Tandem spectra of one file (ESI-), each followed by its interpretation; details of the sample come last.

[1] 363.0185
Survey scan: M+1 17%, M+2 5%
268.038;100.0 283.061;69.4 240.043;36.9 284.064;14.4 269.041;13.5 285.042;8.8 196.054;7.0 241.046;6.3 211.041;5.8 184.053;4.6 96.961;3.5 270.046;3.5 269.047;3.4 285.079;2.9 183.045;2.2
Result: Likely formula C16H12O8S ([M-H]-, ion C16H11O8S-). Estimated probability 0.97. tR 3.7 min. Collision energy 15.
Peak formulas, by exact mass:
  211.041 = C13H7O3-
  283.061 = C16H11O5- (loss of SO3)
  285.042 = C15H9O6- (loss of CH2O2S)

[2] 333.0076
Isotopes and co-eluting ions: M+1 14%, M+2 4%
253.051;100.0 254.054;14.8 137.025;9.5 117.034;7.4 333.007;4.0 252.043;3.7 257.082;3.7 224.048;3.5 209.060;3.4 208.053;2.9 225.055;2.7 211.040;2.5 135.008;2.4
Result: Likely formula C15H10O7S ([M-H]-, ion C15H9O7S-). Estimated probability 0.97. tR 3.7 min. Collision energy 15.
Peak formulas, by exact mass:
  117.034 = C8H5O-
  137.025 = C7H5O3-
  253.051 = C15H9O4- (loss of SO3)
  333.007 = precursor

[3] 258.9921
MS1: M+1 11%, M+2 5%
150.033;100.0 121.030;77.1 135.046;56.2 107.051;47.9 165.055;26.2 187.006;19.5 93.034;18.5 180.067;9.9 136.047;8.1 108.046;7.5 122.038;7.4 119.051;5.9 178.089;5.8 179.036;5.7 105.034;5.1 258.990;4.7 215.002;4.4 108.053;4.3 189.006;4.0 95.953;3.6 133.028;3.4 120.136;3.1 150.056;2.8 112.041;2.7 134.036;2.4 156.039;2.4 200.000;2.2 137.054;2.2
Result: Likely formula C9H8O7S ([M-H]-, ion C9H7O7S-). Estimated probability 0.98. tR 1.1 min. Collision energy 15.
Structure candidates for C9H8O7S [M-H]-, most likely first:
  0.11 2-oxo-3-[4-(sulfooxy)phenyl]propanoic acid, O=C(O)C(=O)Cc1ccc(OS(=O)(=O)O)cc1
  0.89 something else
Peak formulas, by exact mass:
  93.034 = C6H5O-
  105.034 = C7H5O-
  107.051 = C7H7O-
  119.051 = C8H7O-
  121.030 = C7H5O2-
  135.046 = C8H7O2-
  179.036 = C9H7O4- (loss of SO3)
  187.006 = C7H7O4S- (loss of C2O3)
  215.002 = C8H7O5S- (loss of CO2)
  258.990 = precursor

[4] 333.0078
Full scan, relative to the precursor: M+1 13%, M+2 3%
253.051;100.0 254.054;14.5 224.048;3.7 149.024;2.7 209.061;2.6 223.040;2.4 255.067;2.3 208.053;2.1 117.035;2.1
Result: Likely formula C15H10O7S ([M-H]-, ion C15H9O7S-). Estimated probability 0.99. tR 3.6 min. Collision energy 15.
Peak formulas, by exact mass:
  253.051 = C15H9O4- (loss of SO3)

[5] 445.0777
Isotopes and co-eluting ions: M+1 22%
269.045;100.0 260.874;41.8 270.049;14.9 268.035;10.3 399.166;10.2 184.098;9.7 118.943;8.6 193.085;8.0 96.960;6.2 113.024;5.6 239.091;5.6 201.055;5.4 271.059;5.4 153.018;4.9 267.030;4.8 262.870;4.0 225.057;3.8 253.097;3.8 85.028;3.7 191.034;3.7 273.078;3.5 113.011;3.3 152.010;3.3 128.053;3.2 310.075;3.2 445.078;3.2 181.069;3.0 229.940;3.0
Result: Likely formula C21H18O11 ([M-H]-, ion C21H17O11-). Estimated probability 0.97. tR 2.9 min. Collision energy 15.
Peak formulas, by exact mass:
  113.024 = C5H5O3-
  153.018 = C7H5O4-
  201.055 = C12H9O3-
  269.045 = C15H9O5-
  271.059 = C15H11O5-
  445.078 = precursor

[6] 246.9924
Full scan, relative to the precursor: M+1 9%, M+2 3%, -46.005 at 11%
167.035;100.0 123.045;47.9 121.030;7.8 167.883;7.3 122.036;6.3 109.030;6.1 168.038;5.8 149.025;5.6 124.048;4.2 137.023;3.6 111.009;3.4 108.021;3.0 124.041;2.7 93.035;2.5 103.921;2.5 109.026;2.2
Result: Ion formula C8H7O7S-; adduct and structure open. Class: Organic sulfuric acids and derivatives. Estimated probability 1.00. tR 1.7 min. Collision energy 15.
Peak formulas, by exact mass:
  109.030 = C6H5O2-
  121.030 = C7H5O2-
  123.045 = C7H7O2-
  149.025 = C8H5O3- (loss of H2O4S)
  167.035 = C8H7O4- (loss of SO3)

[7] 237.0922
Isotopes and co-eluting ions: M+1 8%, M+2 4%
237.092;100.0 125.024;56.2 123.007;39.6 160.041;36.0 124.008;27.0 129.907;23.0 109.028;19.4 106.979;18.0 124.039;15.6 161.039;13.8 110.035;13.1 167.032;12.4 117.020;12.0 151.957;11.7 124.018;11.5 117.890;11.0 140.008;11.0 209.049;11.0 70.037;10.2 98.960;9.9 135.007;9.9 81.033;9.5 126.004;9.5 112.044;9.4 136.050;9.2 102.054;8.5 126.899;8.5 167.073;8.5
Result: Not annotated. tR 1.4 min. Collision energy 15.

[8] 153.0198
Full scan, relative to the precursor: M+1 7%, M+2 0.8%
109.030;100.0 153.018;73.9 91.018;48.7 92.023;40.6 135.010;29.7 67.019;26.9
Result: Likely formula C7H6O4 ([M-H]-, ion C7H5O4-). Estimated probability 0.90. tR 2.6 min. Collision energy 15.
Structure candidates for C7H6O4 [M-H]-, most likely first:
  0.18 3,4,5-trihydroxycyclohepta-2,4,6-trien-1-one, O=c1ccc(O)c(O)c(O)c1
  0.10 2,6-Dihydroxybenzoic acid, O=C(O)c1c(O)cccc1O
  0.08 2-hydroxy-4-oxocyclohexa-1,5-diene-1-carboxylic acid, O=C1C=CC(C(=O)O)=C(O)C1
  0.05 3,5-dihydroxybenzoic acid, O=C(O)c1cc(O)cc(O)c1
  0.59 something else
Peak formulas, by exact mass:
  67.019 = C4H3O- (loss of C3H2O3)
  109.030 = C6H5O2- (loss of CO2)
  153.018 = precursor

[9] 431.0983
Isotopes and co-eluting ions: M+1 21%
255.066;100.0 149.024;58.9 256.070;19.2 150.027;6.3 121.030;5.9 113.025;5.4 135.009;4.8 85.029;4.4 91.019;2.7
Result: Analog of Norwogonin 7-glucuronide (O=C(O)C1OC(Oc2cc(O)c3c(=O)cc(-c4ccccc4)oc3c2O)C(O)C(O)C1O); mass difference -13.9793, +H2 -O. Likely C21H20O10, observed as [M-H]-. The scaffold is a hypothesis. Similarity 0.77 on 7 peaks. tR 2.4 min. Collision energy 15.
Peak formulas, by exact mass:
  85.029 = C4H5O2-
  113.025 = C5H5O3-
  255.066 = C15H11O4-

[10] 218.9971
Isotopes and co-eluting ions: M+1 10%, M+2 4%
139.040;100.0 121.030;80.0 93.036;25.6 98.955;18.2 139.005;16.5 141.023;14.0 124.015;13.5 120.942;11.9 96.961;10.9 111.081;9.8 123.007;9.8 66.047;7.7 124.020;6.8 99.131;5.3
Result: Likely formula C7H8O6S ([M-H]-, ion C7H7O6S-). Class: Organic sulfuric acids and derivatives. Estimated probability 0.96. tR 1.7 min. Collision energy 15.
Peak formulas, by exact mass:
  93.036 = C6H5O-
  96.961 = HO4S-
  121.030 = C7H5O2- (loss of H2O4S)
  139.040 = C7H7O3- (loss of SO3)

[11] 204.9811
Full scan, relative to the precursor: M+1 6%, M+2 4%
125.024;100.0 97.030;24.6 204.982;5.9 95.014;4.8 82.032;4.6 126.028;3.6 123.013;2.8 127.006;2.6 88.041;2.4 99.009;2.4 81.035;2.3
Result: Likely formula C6H6O6S ([M-H]-, ion C6H5O6S-). Class: Organic sulfuric acids and derivatives. Estimated probability 0.94. tR 1.5 min. Collision energy 15.
Structure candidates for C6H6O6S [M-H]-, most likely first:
  0.06 Pyrogallol-2-O-sulfate, O=S(=O)(O)Oc1c(O)cccc1O
  0.06 4-hydroxycatechol sulfate, O=S(=O)(O)Oc1cc(O)ccc1O
  0.04 Pyrogallol-1-O-sulphate, O=S(=O)(O)Oc1cccc(O)c1O
  0.04 (3,4-dihydroxyphenyl) hydrogen sulfate, O=S(=O)(O)Oc1ccc(O)c(O)c1 (in silico)
  0.80 something else
Peak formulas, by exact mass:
  95.014 = C5H3O2-
  97.030 = C5H5O2-
  125.024 = C6H5O3- (loss of SO3)
  204.982 = precursor

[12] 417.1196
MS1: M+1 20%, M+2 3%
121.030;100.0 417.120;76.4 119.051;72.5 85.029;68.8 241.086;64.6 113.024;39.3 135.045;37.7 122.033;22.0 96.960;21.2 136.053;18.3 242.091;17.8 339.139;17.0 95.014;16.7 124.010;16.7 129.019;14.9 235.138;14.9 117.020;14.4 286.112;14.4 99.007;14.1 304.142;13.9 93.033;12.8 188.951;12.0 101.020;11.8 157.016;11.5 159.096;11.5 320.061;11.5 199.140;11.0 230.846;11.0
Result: Likely formula C21H22O9 ([M-H]-, ion C21H21O9-). Estimated probability 0.94. tR 3.3 min. Collision energy 15.
Peak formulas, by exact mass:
  85.029 = C4H5O2-
  93.033 = C6H5O-
  95.014 = C5H3O2-
  113.024 = C5H5O3-
  117.020 = C4H5O4-
  119.051 = C8H7O-
  121.030 = C7H5O2-
  129.019 = C5H5O4-
  135.045 = C8H7O2-
  157.016 = C6H5O5-
  241.086 = C15H13O3-
  417.120 = precursor

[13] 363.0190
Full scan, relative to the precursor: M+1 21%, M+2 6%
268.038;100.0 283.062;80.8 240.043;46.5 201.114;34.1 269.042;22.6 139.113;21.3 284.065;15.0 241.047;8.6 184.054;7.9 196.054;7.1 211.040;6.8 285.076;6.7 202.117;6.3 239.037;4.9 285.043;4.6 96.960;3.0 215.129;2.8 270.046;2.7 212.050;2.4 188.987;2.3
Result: Likely formula C16H12O8S ([M-H]-, ion C16H11O8S-). Estimated probability 0.95. tR 3.4 min. Collision energy 15.
Peak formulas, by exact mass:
  211.040 = C13H7O3-
  283.062 = C16H11O5- (loss of SO3)
  285.043 = C15H9O6- (loss of CH2O2S)

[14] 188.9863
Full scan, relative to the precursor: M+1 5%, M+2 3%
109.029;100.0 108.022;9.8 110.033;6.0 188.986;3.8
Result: Likely formula C6H6O5S ([M-H]-, ion C6H5O5S-). Estimated probability 0.88. tR 2.1 min. Collision energy 15.
Structure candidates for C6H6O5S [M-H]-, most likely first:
  0.19 Quinol sulfate, O=S(=O)(O)Oc1ccc(O)cc1
  0.09 Dobesilic acid, O=S(=O)(O)c1cc(O)ccc1O
  0.06 resorcinol sulfate, O=S(=O)(O)Oc1cccc(O)c1
  0.66 something else
Peak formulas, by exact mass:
  109.029 = C6H5O2- (loss of SO3)
  188.986 = precursor

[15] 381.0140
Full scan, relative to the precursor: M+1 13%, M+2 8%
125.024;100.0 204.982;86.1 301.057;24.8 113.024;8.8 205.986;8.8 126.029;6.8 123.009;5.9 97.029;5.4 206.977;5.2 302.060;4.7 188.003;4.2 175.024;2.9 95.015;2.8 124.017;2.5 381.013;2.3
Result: Likely formula C12H14O12S ([M-H]-, ion C12H13O12S-). Class: Organooxygen compounds. Estimated probability 0.97. tR 1.4 min. Collision energy 15.
Peak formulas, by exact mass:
  97.029 = C5H5O2-
  113.024 = C5H5O3-
  125.024 = C6H5O3-
  204.982 = C6H5O6S-
  301.057 = C12H13O9- (loss of SO3)
  381.013 = precursor

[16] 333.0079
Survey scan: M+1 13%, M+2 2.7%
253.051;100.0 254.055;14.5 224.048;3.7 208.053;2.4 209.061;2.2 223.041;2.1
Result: Likely formula C15H10O7S ([M-H]-, ion C15H9O7S-). Estimated probability 0.99. tR 3.3 min. Collision energy 15.
Peak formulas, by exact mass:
  253.051 = C15H9O4- (loss of SO3)

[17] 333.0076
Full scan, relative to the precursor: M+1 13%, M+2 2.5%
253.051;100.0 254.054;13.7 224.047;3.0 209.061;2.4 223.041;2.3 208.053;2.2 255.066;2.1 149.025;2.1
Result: Likely formula C15H10O7S ([M-H]-, ion C15H9O7S-). Estimated probability 0.99. tR 3.2 min. Collision energy 15.
Peak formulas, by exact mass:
  253.051 = C15H9O4- (loss of SO3)

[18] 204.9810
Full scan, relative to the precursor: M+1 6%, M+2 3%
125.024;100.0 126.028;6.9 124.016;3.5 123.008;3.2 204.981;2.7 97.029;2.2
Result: Likely formula C6H6O6S ([M-H]-, ion C6H5O6S-). Estimated probability 0.99. tR 2.0 min. Collision energy 15.
Structure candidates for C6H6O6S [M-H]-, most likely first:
  0.06 Pyrogallol-2-O-sulfate, O=S(=O)(O)Oc1c(O)cccc1O
  0.06 4-hydroxycatechol sulfate, O=S(=O)(O)Oc1cc(O)ccc1O
  0.04 Pyrogallol-1-O-sulphate, O=S(=O)(O)Oc1cccc(O)c1O
  0.04 (3,4-dihydroxyphenyl) hydrogen sulfate, O=S(=O)(O)Oc1ccc(O)c(O)c1 (in silico)
  0.80 something else
Peak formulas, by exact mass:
  125.024 = C6H5O3- (loss of SO3)
  204.981 = precursor

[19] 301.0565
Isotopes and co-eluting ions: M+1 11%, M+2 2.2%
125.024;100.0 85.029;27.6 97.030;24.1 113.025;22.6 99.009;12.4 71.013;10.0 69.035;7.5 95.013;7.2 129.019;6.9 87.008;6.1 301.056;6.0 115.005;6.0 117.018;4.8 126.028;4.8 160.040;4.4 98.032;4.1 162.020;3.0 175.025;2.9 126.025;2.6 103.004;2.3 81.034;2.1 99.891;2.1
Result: Likely formula C12H14O9 ([M-H]-, ion C12H13O9-). Estimated probability 0.95. tR 1.8 min. Collision energy 15.
Structure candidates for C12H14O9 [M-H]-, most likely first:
  0.11 O=C(O)C1OC(Oc2ccc(O)cc2O)C(O)C(O)C1O
  0.08 O=C(O)C1OC(Oc2cc(O)cc(O)c2)C(O)C(O)C1O
  0.03 Cc1occc(=O)c1OC1OC(C(=O)O)C(O)C(O)C1O (in silico)
  0.78 something else
Peak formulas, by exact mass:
  69.035 = C4H5O-
  71.013 = C3H3O2-
  85.029 = C4H5O2-
  87.008 = C3H3O3-
  95.013 = C5H3O2-
  97.030 = C5H5O2-
  99.009 = C4H3O3-
  113.025 = C5H5O3-
  115.005 = C4H3O4-
  117.018 = C4H5O4-
  125.024 = C6H5O3-
  129.019 = C5H5O4-
  301.056 = precursor

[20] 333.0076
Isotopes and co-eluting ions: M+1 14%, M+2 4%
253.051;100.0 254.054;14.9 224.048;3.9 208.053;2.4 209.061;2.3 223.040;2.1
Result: Likely formula C15H10O7S ([M-H]-, ion C15H9O7S-). Estimated probability 0.99. tR 3.0 min. Collision energy 15.
Peak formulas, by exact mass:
  253.051 = C15H9O4- (loss of SO3)

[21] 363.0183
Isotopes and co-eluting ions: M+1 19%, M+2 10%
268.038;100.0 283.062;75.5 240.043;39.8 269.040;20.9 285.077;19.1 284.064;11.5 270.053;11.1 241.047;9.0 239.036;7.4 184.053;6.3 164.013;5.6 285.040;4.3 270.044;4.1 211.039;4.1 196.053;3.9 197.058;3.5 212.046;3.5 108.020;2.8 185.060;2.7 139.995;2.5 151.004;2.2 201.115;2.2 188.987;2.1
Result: Likely formula C16H12O8S ([M-H]-, ion C16H11O8S-). Estimated probability 0.96. tR 3.2 min. Collision energy 15.
Peak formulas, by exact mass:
  211.039 = C13H7O3-
  283.062 = C16H11O5- (loss of SO3)
  285.040 = C15H9O6- (loss of CH2O2S)

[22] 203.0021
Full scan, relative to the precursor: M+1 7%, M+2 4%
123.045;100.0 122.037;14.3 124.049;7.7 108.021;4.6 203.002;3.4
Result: Likely formula C7H8O5S ([M-H]-, ion C7H7O5S-). Class: Organic sulfuric acids and derivatives. Estimated probability 0.97. tR 2.7 min. Collision energy 15.
Structure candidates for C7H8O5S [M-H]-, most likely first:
  0.26 2-Methoxyphenol sulfate, COc1ccccc1OS(=O)(=O)O
  0.07 3-Methoxyphenol sulfate, COc1cccc(OS(=O)(=O)O)c1
  0.67 something else
Peak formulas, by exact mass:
  123.045 = C7H7O2- (loss of SO3)
  203.002 = precursor

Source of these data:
Mass spectrometer: Waters SYNAPT G2-S
